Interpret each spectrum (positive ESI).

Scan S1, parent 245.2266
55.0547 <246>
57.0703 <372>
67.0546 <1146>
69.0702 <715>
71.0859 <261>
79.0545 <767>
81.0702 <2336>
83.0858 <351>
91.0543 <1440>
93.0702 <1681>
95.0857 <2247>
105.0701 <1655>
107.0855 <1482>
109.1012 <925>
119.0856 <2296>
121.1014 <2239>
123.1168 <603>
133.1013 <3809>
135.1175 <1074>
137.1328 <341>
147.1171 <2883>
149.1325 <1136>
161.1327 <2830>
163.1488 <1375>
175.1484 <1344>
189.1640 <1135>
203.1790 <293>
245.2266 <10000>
Composition C18H29+; not identified further. Estimated probability 1.00. Observed at 7.7 min.
Peak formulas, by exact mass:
  245.2266 = C18H29+ precursor
  203.1790 = C15H23+ loss of C3H6
  189.1640 = C14H21+ loss of C4H8
  175.1484 = C13H19+ loss of C5H10
  163.1488 = C12H19+ loss of C6H10
  161.1327 = C12H17+ loss of C6H12
  149.1325 = C11H17+ loss of C7H12
  147.1171 = C11H15+ loss of C7H14
  137.1328 = C10H17+ loss of C8H12
  135.1175 = C10H15+ loss of C8H14
  133.1013 = C10H13+ loss of C8H16
  123.1168 = C9H15+ loss of C9H14
  121.1014 = C9H13+ loss of C9H16
  119.0856 = C9H11+ loss of C9H18
  109.1012 = C8H13+ loss of C10H16
  107.0855 = C8H11+ loss of C10H18
  105.0701 = C8H9+ loss of C10H20
  95.0857 = C7H11+ loss of C11H18
  93.0702 = C7H9+ loss of C11H20
  91.0543 = C7H7+ loss of C11H22
  83.0858 = C6H11+ loss of C12H18
  81.0702 = C6H9+ loss of C12H20
  79.0545 = C6H7+ loss of C12H22
  71.0859 = C5H11+ loss of C13H18
  69.0702 = C5H9+ loss of C13H20
  67.0546 = C5H7+ loss of C13H22
  57.0703 = C4H9+ loss of C14H20
  55.0547 = C4H7+ loss of C14H22

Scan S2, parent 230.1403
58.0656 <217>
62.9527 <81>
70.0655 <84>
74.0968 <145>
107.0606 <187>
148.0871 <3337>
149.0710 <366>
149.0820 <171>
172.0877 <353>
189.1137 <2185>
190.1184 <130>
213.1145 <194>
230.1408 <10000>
Composition C12H16N5+; not identified further. Estimated probability 1.00. Observed at 11.8 min.
Peak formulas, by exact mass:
  230.1408 = C12H16N5+ precursor
  213.1145 = C12H13N4+ loss of NH3
  189.1137 = C10H13N4+ loss of C2H3N
  172.0877 = C10H10N3+ loss of C2H6N2
  149.0820 = C7H9N4+ loss of C5H7N
  148.0871 = C8H10N3+ loss of C4H6N2
  107.0606 = C6H7N2+ loss of C6H9N3
  74.0968 = C4H12N+ loss of C8H4N4
  58.0656 = C3H8N+ loss of C9H8N4

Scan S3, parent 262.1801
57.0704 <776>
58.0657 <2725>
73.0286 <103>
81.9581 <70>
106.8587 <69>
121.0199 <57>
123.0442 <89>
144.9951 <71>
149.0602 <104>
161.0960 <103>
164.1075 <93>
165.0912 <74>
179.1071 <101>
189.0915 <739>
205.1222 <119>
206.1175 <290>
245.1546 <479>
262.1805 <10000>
Composition C16H24NO2+; not identified further. Estimated probability 1.00. Observed at 11.8 min.
Peak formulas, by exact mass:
  262.1805 = C16H24NO2+ precursor
  245.1546 = C16H21O2+ loss of NH3
  206.1175 = C12H16NO2+ loss of C4H8
  205.1222 = C13H17O2+ loss of C3H7N
  189.0915 = C12H13O2+ loss of C4H11N
  58.0657 = C3H8N+
  57.0704 = C4H9+

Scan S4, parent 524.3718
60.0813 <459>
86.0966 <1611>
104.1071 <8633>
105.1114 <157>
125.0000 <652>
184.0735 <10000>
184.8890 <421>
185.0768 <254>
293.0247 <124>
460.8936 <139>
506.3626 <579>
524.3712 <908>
lysophosphatidylcholine; LPC 18:0; C26H54NO7P; [M+H]+. Observed at 8.8 min.
Peak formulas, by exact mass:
  524.3712 = C26H55NO7P+ precursor
  506.3626 = C26H53NO6P+ loss of H2O
  184.0735 = C5H15NO4P+
  125.0000 = C2H6O4P+
  104.1071 = C5H14NO+
  86.0966 = C5H12N+
  60.0813 = C3H10N+

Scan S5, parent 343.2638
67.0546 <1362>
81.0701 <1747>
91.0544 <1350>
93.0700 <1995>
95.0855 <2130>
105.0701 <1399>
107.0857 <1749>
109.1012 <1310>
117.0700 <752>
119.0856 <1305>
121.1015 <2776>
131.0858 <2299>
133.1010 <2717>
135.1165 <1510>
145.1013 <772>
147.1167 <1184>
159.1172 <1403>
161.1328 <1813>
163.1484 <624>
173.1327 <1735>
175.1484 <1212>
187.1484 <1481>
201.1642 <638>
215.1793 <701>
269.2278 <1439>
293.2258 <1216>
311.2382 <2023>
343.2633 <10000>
Composition C23H35O2+; not identified further. Estimated probability 0.97. Observed at 8.4 min.
Peak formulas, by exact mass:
  343.2633 = C23H35O2+ precursor
  311.2382 = C22H31O+ loss of CH4O
  293.2258 = C22H29+ loss of CH6O2
  215.1793 = C16H23+ loss of C7H12O2
  201.1642 = C15H21+ loss of C8H14O2
  187.1484 = C14H19+ loss of C9H16O2
  175.1484 = C13H19+ loss of C10H16O2
  173.1327 = C13H17+ loss of C10H18O2
  163.1484 = C12H19+ loss of C11H16O2
  161.1328 = C12H17+ loss of C11H18O2
  159.1172 = C12H15+ loss of C11H20O2
  147.1167 = C11H15+ loss of C12H20O2
  145.1013 = C11H13+ loss of C12H22O2
  135.1165 = C10H15+
  133.1010 = C10H13+
  131.0858 = C10H11+
  121.1015 = C9H13+
  119.0856 = C9H11+
  117.0700 = C9H9+
  109.1012 = C8H13+
  107.0857 = C8H11+
  105.0701 = C8H9+
  95.0855 = C7H11+
  93.0700 = C7H9+
  91.0544 = C7H7+
  81.0701 = C6H9+
  67.0546 = C5H7+

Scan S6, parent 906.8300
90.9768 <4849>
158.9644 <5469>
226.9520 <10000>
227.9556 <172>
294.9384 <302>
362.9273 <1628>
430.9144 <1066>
Unassigned. Observed at 11.8 min.

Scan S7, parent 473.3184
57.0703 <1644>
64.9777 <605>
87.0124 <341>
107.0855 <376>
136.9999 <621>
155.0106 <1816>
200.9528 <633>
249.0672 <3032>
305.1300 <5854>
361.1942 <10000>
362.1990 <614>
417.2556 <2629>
C29H46O3P+; most likely C29H45O3P as [M+H]+. No structure assigned. Estimated probability 0.91. Observed at 8.9 min.
Ranked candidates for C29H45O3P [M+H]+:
  CC(C)(C)c1ccc(OP(C)(=O)Oc2ccc(C(C)(C)C)cc2C(C)(C)C)c(C(C)(C)C)c1: 0.25
  bis(2,4-ditert-butylphenyl) methyl phosphite, COP(Oc1ccc(C(C)(C)C)cc1C(C)(C)C)Oc1ccc(C(C)(C)C)cc1C(C)(C)C: 0.14
  Cc1cc(C(C)(C)C)c(OP(O)Oc2ccc(C(C)(C)C)cc2C(C)(C)C)c(C(C)(C)C)c1: 0.11
  not listed: 0.50
Peak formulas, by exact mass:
  417.2556 = C25H38O3P+ loss of C4H8
  361.1942 = C21H30O3P+ loss of C8H16
  305.1300 = C17H22O3P+ loss of C12H24
  249.0672 = C13H14O3P+
  57.0703 = C4H9+

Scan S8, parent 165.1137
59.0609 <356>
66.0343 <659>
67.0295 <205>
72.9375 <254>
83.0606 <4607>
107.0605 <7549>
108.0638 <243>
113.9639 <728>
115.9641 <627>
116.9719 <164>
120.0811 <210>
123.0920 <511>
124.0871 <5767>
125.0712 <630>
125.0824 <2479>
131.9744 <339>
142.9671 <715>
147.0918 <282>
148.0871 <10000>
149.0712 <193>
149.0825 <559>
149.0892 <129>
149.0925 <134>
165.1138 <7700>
Composition C8H13N4+; not identified further. Estimated probability 1.00. Observed at 11.8 min.
Peak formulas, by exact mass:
  165.1138 = C8H13N4+ precursor
  149.0825 = C7H9N4+ loss of CH4
  148.0871 = C8H10N3+ loss of NH3
  125.0824 = C5H9N4+ loss of C3H4
  124.0871 = C6H10N3+ loss of C2H3N
  123.0920 = C7H11N2+ loss of CH2N2
  107.0605 = C6H7N2+ loss of C2H6N2
  83.0606 = C4H7N2+ loss of C4H6N2
  66.0343 = C4H4N+ loss of C4H9N3

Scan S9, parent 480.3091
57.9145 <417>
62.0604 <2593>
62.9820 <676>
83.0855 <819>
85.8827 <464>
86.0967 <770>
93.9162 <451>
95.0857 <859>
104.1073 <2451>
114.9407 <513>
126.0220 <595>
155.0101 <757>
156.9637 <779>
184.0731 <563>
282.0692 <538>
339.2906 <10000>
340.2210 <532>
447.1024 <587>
Composition C23H47NO7P+; not identified further. Likely class: Glycerophospholipids. Estimated probability 1.00. Observed at 7.8 min.
Peak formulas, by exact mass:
  339.2906 = C21H39O3+ loss of C2H8NO4P
  184.0731 = C5H15NO4P+
  155.0101 = C3H8O5P+
  104.1073 = C5H14NO+
  95.0857 = C7H11+
  86.0967 = C5H12N+
  83.0855 = C6H11+
  62.0604 = C2H8NO+

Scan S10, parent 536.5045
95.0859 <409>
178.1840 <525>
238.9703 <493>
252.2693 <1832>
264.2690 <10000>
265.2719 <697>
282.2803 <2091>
Head-group and chain ions give ceramide: Cer 18:1;O2/16:1, C34H65NO3, [M+H]+. Observed at 9.3 min.
Peak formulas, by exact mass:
  282.2803 = C18H36NO+
  264.2690 = C18H34N+
  252.2693 = C17H34N+
  95.0859 = C7H11+

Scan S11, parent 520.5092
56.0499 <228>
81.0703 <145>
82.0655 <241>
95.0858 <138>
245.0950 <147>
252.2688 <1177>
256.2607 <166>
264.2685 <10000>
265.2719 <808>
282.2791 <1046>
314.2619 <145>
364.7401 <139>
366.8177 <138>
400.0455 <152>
Level 3: Cer 18:1;O2/16:0 | C34H67NO3 | [M+H-H2O]+. Observed at 10.2 min.
Peak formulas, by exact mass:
  282.2791 = C18H36NO+
  264.2685 = C18H34N+
  252.2688 = C17H34N+

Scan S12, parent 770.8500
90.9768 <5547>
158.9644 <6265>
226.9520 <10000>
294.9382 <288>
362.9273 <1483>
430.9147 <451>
No confident match or formula. Observed at 11.8 min.

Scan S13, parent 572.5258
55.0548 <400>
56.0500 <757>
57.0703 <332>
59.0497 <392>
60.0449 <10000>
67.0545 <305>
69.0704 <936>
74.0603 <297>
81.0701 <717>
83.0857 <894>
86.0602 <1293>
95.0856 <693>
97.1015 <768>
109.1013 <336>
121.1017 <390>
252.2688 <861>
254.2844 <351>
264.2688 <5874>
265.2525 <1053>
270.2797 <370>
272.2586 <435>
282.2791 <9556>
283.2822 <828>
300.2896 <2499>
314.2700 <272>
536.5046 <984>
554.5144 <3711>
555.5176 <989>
Composition C34H70NO5+; not identified further. Estimated probability 1.00. Observed at 9.0 min.
Peak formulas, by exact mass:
  554.5144 = C34H68NO4+ loss of H2O
  536.5046 = C34H66NO3+ loss of 2 H2O
  300.2896 = C18H38NO2+
  282.2791 = C18H36NO+
  272.2586 = C16H34NO2+
  265.2525 = C18H33O+
  264.2688 = C18H34N+
  252.2688 = C17H34N+
  97.1015 = C7H13+
  95.0856 = C7H11+
  86.0602 = C4H8NO+
  83.0857 = C6H11+
  81.0701 = C6H9+
  69.0704 = C5H9+
  60.0449 = C2H6NO+
  56.0500 = C3H6N+
  55.0548 = C4H7+

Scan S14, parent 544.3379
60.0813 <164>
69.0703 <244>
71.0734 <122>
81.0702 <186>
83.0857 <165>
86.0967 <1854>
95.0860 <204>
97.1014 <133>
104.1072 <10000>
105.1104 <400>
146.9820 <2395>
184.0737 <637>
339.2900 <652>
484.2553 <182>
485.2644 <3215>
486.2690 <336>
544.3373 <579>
Lipid LPC 18:1 (C26H52NO7P, [M+Na]+), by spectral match. Observed at 7.8 min.
Peak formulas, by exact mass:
  544.3373 = C26H52NNaO7P+ precursor
  485.2644 = C23H43NaO7P+ loss of C3H9N
  339.2900 = C21H39O3+
  146.9820 = C2H5NaO4P+
  104.1072 = C5H14NO+
  97.1014 = C7H13+
  95.0860 = C7H11+
  86.0967 = C5H12N+
  83.0857 = C6H11+
  81.0702 = C6H9+

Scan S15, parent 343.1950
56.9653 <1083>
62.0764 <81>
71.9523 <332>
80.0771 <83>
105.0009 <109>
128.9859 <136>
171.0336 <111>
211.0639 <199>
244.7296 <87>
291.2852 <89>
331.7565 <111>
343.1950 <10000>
Unknown. Observed at 7.7 min.

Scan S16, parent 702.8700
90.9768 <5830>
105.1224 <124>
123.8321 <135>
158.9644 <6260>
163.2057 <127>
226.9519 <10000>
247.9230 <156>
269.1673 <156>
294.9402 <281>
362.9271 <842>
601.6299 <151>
No confident match or formula. Observed at 11.8 min.

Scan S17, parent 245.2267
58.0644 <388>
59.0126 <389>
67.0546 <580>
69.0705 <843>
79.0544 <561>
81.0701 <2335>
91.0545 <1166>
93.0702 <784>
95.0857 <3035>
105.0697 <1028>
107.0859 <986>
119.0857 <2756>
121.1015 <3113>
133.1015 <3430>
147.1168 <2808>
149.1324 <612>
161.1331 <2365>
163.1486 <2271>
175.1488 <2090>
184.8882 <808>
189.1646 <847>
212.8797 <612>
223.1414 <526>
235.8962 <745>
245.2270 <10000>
Composition C18H29+; not identified further. Estimated probability 1.00. Observed at 8.7 min.
Peak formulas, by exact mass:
  245.2270 = C18H29+ precursor
  189.1646 = C14H21+ loss of C4H8
  175.1488 = C13H19+ loss of C5H10
  163.1486 = C12H19+ loss of C6H10
  161.1331 = C12H17+ loss of C6H12
  149.1324 = C11H17+ loss of C7H12
  147.1168 = C11H15+ loss of C7H14
  133.1015 = C10H13+ loss of C8H16
  121.1015 = C9H13+ loss of C9H16
  119.0857 = C9H11+ loss of C9H18
  107.0859 = C8H11+ loss of C10H18
  105.0697 = C8H9+ loss of C10H20
  95.0857 = C7H11+ loss of C11H18
  93.0702 = C7H9+ loss of C11H20
  91.0545 = C7H7+ loss of C11H22
  81.0701 = C6H9+ loss of C12H20
  79.0544 = C6H7+ loss of C12H22
  69.0705 = C5H9+ loss of C13H20
  67.0546 = C5H7+ loss of C13H22

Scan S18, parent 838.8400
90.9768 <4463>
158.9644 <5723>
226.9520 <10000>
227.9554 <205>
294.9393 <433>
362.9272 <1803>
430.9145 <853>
Unassigned. Observed at 11.8 min.

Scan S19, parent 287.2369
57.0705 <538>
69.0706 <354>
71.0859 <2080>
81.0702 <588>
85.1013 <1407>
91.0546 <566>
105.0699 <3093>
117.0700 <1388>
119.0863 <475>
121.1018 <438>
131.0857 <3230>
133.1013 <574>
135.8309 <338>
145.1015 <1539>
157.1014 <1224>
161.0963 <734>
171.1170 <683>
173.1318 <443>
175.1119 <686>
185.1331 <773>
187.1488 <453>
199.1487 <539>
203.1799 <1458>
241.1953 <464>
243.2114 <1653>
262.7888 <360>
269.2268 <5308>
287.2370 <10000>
Composition C20H31O+; not identified further. Estimated probability 1.00. Observed at 7.7 min.
Peak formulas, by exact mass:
  287.2370 = C20H31O+ precursor
  269.2268 = C20H29+ loss of H2O
  243.2114 = C18H27+ loss of C2H4O
  241.1953 = C18H25+ loss of C2H6O
  203.1799 = C15H23+ loss of C5H8O
  199.1487 = C15H19+ loss of C5H12O
  187.1488 = C14H19+ loss of C6H12O
  185.1331 = C14H17+ loss of C6H14O
  175.1119 = C12H15O+ loss of C8H16
  173.1318 = C13H17+ loss of C7H14O
  171.1170 = C13H15+ loss of C7H16O
  161.0963 = C11H13O+ loss of C9H18
  157.1014 = C12H13+ loss of C8H18O
  145.1015 = C11H13+ loss of C9H18O
  133.1013 = C10H13+ loss of C10H18O
  131.0857 = C10H11+ loss of C10H20O
  121.1018 = C9H13+ loss of C11H18O
  119.0863 = C9H11+ loss of C11H20O
  117.0700 = C9H9+ loss of C11H22O
  105.0699 = C8H9+ loss of C12H22O
  91.0546 = C7H7+ loss of C13H24O
  85.1013 = C6H13+
  81.0702 = C6H9+
  71.0859 = C5H11+
  69.0706 = C5H9+
  57.0705 = C4H9+

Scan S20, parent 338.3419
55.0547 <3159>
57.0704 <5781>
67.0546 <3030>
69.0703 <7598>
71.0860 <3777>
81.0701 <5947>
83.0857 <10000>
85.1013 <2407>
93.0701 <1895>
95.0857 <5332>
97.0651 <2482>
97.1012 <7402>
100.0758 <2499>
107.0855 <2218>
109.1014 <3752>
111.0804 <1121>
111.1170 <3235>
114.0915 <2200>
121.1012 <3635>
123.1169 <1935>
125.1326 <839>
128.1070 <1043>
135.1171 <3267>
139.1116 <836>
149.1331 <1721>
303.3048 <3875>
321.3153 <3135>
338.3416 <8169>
C22H43NO, seen as [M+H]+: FA 22:1 amide. The chain is known only by its carbons and double bonds. Observed at 8.9 min.
Peak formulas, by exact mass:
  338.3416 = C22H44NO+ precursor
  321.3153 = C22H41O+ loss of NH3
  303.3048 = C22H39+ loss of H2O + NH3
  149.1331 = C11H17+ loss of C11H27NO
  139.1116 = C9H15O+ loss of C13H29N
  135.1171 = C10H15+
  128.1070 = C7H14NO+
  125.1326 = C9H17+
  123.1169 = C9H15+
  121.1012 = C9H13+
  114.0915 = C6H12NO+
  111.1170 = C8H15+
  111.0804 = C7H11O+
  109.1014 = C8H13+
  107.0855 = C8H11+
  100.0758 = C5H10NO+
  97.1012 = C7H13+
  97.0651 = C6H9O+
  95.0857 = C7H11+
  93.0701 = C7H9+
  85.1013 = C6H13+
  83.0857 = C6H11+
  81.0701 = C6H9+
  71.0860 = C5H11+
  69.0703 = C5H9+
  67.0546 = C5H7+
  57.0704 = C4H9+
  55.0547 = C4H7+

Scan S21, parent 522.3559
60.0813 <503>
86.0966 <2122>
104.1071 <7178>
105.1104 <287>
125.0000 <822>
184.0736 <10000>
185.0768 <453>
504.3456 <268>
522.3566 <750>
LPC 18:1, C26H52NO7P, [M+H]+; lysophosphatidylcholine by its class-specific fragments. The chain is known only by its carbons and double bonds. Observed at 7.8 min.
Peak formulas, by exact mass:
  522.3566 = C26H53NO7P+ precursor
  184.0736 = C5H15NO4P+
  125.0000 = C2H6O4P+
  104.1071 = C5H14NO+
  86.0966 = C5H12N+
  60.0813 = C3H10N+

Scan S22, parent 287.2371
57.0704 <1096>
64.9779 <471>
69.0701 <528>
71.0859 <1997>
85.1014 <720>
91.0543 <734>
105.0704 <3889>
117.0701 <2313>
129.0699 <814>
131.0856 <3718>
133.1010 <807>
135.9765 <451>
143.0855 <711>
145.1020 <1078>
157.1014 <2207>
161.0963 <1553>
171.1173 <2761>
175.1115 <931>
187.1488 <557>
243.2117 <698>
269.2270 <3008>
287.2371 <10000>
Composition C20H31O+; not identified further. Estimated probability 1.00. Observed at 8.6 min.
Peak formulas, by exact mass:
  287.2371 = C20H31O+ precursor
  269.2270 = C20H29+ loss of H2O
  243.2117 = C18H27+ loss of C2H4O
  187.1488 = C14H19+ loss of C6H12O
  175.1115 = C12H15O+ loss of C8H16
  171.1173 = C13H15+ loss of C7H16O
  161.0963 = C11H13O+ loss of C9H18
  157.1014 = C12H13+ loss of C8H18O
  145.1020 = C11H13+ loss of C9H18O
  143.0855 = C11H11+ loss of C9H20O
  133.1010 = C10H13+ loss of C10H18O
  131.0856 = C10H11+ loss of C10H20O
  129.0699 = C10H9+ loss of C10H22O
  117.0701 = C9H9+ loss of C11H22O
  105.0704 = C8H9+ loss of C12H22O
  91.0543 = C7H7+ loss of C13H24O
  85.1014 = C6H13+
  71.0859 = C5H11+
  69.0701 = C5H9+
  57.0704 = C4H9+

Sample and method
Species: Mus musculus
Instrument: Q Exactive
Preparation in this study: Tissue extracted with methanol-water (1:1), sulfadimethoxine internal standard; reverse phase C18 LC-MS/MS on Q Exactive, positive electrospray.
Material: duodenum
Extract: methanol-water (1:1)
Method: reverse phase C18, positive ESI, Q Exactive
Project: ABX 3D Mouse Plates 1-16
MassIVE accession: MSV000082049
